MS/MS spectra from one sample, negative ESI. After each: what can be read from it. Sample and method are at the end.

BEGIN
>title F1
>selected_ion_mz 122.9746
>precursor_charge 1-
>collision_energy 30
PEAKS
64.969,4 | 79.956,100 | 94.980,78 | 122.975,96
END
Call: Ion C2H3O4S-, likely [M-H]- of C2H4O4S; structure open. Class: Organic sulfonic acids and derivatives. It comes off at 4.0 min.
Structure candidates for C2H4O4S [M-H]-, most likely first: Sulfoacetaldehyde, O=CCS(=O)(=O)O (0.39) | oxirane-2-sulfonic acid, O=S(=O)(O)C1CO1 (0.04) | none of these (0.57)
Peak assignments: 122.975 = C2H3O4S- precursor | 94.980 = CH3O3S- loss of CO | 64.969 = HO2S- loss of C2H2O2

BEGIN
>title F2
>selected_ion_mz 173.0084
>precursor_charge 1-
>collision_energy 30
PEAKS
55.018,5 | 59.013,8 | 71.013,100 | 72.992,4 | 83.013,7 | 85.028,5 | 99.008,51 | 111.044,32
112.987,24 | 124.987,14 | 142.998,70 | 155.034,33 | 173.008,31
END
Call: Tentative: Dehydroascorbic acid (C6H6O6, [M-H]-), O=C1OC(C(O)CO)C(=O)C1=O, or a close isomer. Compound class: Lactones. It comes off at 4.0 min.
Peak assignments: 173.008 = C6H5O6- precursor | 142.998 = C5H3O5- loss of CH2O | 112.987 = C4HO4- loss of C2H4O2 | 99.008 = C4H3O3- loss of C2H2O3 | 85.028 = C4H5O2- loss of C2O4 | 83.013 = C4H3O2- loss of C2H2O4 | 72.992 = C2HO3- loss of C4H4O3 | 71.013 = C3H3O2- loss of C3H2O4 | 59.013 = C2H3O2- loss of C4H2O4 | 55.018 = C3H3O- loss of C3H2O5

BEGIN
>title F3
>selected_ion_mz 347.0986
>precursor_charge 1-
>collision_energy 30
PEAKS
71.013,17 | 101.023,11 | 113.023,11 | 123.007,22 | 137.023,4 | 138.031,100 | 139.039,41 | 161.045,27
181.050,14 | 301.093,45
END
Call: Composition C14H19O10-; not identified further. Class: Organooxygen compounds. It comes off at 4.0 min.
Peak assignments: 301.093 = C13H17O8- loss of CH2O2 | 181.050 = C9H9O4- loss of C5H10O6 | 161.045 = C6H9O5- loss of C8H10O5 | 139.039 = C7H7O3- | 137.023 = C7H5O3- | 113.023 = C5H5O3- | 101.023 = C4H5O3- | 71.013 = C3H3O2-

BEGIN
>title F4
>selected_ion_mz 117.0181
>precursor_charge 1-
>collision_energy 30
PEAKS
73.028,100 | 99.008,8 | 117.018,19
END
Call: Composition C4H5O4-; not identified further. It comes off at 4.0 min.
Peak assignments: 117.018 = C4H5O4- precursor | 99.008 = C4H3O3- loss of H2O | 73.028 = C3H5O2- loss of CO2

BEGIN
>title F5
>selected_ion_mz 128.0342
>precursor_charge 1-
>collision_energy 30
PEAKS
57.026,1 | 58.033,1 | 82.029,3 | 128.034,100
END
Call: Composition C5H6NO3-; not identified further. It comes off at 4.0 min.
Peak assignments: 128.034 = C5H6NO3- precursor | 82.029 = C4H4NO- loss of CH2O2

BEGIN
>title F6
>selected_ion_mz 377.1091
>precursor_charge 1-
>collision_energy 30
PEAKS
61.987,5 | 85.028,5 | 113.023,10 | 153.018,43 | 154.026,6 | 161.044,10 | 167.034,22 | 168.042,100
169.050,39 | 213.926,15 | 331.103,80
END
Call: Composition C15H21O11-; not identified further. Class: Organooxygen compounds. It comes off at 4.0 min.
Peak assignments: 331.103 = C14H19O9- loss of CH2O2 | 169.050 = C8H9O4- | 167.034 = C8H7O4- | 161.044 = C6H9O5- | 153.018 = C7H5O4- | 113.023 = C5H5O3- | 85.028 = C4H5O2-

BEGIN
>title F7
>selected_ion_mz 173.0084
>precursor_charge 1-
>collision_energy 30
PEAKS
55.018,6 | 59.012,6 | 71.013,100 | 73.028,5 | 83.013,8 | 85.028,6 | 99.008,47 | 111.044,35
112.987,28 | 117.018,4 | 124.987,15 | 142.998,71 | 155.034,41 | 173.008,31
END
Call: Tentative: Dehydroascorbic acid (C6H6O6, [M-H]-), O=C1OC(C(O)CO)C(=O)C1=O, or a close isomer. It comes off at 4.0 min.
Peak assignments: 173.008 = C6H5O6- precursor | 142.998 = C5H3O5- loss of CH2O | 112.987 = C4HO4- loss of C2H4O2 | 99.008 = C4H3O3- loss of C2H2O3 | 85.028 = C4H5O2- loss of C2O4 | 83.013 = C4H3O2- loss of C2H2O4 | 73.028 = C3H5O2- loss of C3O4 | 71.013 = C3H3O2- loss of C3H2O4 | 59.012 = C2H3O2- loss of C4H2O4 | 55.018 = C3H3O- loss of C3H2O5

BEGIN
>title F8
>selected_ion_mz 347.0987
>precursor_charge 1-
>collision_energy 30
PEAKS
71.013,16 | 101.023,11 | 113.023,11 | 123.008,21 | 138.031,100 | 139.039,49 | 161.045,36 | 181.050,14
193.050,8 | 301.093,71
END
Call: Composition C14H19O10-; not identified further. Class: Organooxygen compounds. It comes off at 4.1 min.
Peak assignments: 301.093 = C13H17O8- loss of CH2O2 | 193.050 = C10H9O4- loss of C4H10O6 | 181.050 = C9H9O4- loss of C5H10O6 | 161.045 = C6H9O5- loss of C8H10O5 | 139.039 = C7H7O3- | 113.023 = C5H5O3- | 101.023 = C4H5O3- | 71.013 = C3H3O2-

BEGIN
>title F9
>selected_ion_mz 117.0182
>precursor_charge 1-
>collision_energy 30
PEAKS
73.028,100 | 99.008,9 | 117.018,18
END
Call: Composition C4H5O4-; not identified further. It comes off at 4.1 min.
Peak assignments: 117.018 = C4H5O4- precursor | 99.008 = C4H3O3- loss of H2O | 73.028 = C3H5O2- loss of CO2

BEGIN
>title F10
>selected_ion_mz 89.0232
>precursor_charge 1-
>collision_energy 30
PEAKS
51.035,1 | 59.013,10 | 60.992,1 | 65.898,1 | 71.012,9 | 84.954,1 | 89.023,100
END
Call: Formula only (level 4): ion C3H5O3-; adduct uncertain. It comes off at 4.1 min.
Peak assignments: 89.023 = C3H5O3- precursor | 71.012 = C3H3O2- loss of H2O | 60.992 = CHO3- loss of C2H4 | 59.013 = C2H3O2- loss of CH2O

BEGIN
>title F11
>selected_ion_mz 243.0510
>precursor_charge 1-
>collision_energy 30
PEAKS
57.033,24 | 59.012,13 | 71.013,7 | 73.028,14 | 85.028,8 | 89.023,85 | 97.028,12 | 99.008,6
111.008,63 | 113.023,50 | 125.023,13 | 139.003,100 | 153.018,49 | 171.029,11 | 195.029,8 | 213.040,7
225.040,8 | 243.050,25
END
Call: Ion C10H11O7-, likely [M-H]- of C10H12O7; structure open. It comes off at 4.1 min.
Peak assignments: 243.050 = C10H11O7- precursor | 225.040 = C10H9O6- loss of H2O | 213.040 = C9H9O6- loss of CH2O | 195.029 = C9H7O5- loss of CH4O2 | 171.029 = C7H7O5- loss of C3H4O2 | 153.018 = C7H5O4- loss of C3H6O3 | 125.023 = C6H5O3- loss of C4H6O4 | 113.023 = C5H5O3- loss of C5H6O4 | 111.008 = C5H3O3- loss of C5H8O4 | 99.008 = C4H3O3- loss of C6H8O4 | 97.028 = C5H5O2- loss of C5H6O5 | 89.023 = C3H5O3- loss of C7H6O4 | 85.028 = C4H5O2- loss of C6H6O5 | 73.028 = C3H5O2- loss of C7H6O5 | 71.013 = C3H3O2- loss of C7H8O5 | 59.012 = C2H3O2- loss of C8H8O5 | 57.033 = C3H5O- loss of C7H6O6

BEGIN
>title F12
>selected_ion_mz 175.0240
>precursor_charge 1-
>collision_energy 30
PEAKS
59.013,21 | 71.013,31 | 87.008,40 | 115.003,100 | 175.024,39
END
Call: Ascorbic acid, C6H8O6, [M-H]-, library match (level 2). SMILES O=C1OC(C(O)CO)C(O)=C1O Alternative with the same formula: OCC(O)c1oc(O)c(O)c1O. (Organoheterocyclic compounds > Dihydrofurans). It comes off at 4.1 min.
Peak assignments: 175.024 = C6H7O6- precursor | 115.003 = C4H3O4- loss of C2H4O2 | 87.008 = C3H3O3- loss of C3H4O3 | 71.013 = C3H3O2- loss of C3H4O4 | 59.013 = C2H3O2- loss of C4H4O4

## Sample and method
Organism or sample type: Arabidopsis thaliana
Mass spectrometer: Thermo Q Exactive HF hybrid Orbitrap
Method: HILIC amide, negative mode
Material: plant tissue
Data set: Arabidopsis Nit1 knockout metabolomics
